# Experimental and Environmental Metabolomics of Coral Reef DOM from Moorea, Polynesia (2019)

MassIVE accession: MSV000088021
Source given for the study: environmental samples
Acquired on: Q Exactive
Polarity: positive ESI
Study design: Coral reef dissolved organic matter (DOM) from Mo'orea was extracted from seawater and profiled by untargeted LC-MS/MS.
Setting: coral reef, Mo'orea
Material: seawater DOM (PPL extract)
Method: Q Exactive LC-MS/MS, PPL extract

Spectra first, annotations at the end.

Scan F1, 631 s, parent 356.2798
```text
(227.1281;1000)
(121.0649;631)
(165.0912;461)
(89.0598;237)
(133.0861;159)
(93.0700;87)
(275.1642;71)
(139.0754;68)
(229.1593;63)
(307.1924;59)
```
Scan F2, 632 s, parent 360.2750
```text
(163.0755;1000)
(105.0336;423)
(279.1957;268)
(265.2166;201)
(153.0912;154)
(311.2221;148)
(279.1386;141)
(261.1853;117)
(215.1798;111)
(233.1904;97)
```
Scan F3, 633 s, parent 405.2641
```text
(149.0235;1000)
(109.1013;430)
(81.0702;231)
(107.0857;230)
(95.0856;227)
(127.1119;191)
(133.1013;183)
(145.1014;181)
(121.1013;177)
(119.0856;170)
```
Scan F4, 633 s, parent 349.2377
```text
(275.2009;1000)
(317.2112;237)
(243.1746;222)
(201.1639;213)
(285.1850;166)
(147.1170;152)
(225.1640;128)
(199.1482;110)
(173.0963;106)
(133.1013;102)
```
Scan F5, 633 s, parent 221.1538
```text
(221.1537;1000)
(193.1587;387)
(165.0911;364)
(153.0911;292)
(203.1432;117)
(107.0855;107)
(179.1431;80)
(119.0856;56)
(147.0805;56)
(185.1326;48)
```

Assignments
F1 (356.2798): Likely formula C20H34O4 ([M+NH4]+, ion C20H38NO4+). Likely class: Benzene and substituted derivatives.
Ranked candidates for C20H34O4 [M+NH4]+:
0.49 CC(C)(C)CC(C)(C)c1ccc(OCCOCCOCCO)cc1
0.51 other
F2 (360.2750): Likely formula C19H34O5 ([M+NH4]+, ion C19H38NO5+).
F3 (405.2641): Best ion formula, uncertain: C24H37O5+. Estimated probability 0.52.
F4 (349.2377): Composition C21H33O4+; not identified further.
F5 (221.1538): Composition C14H21O2+; not identified further.
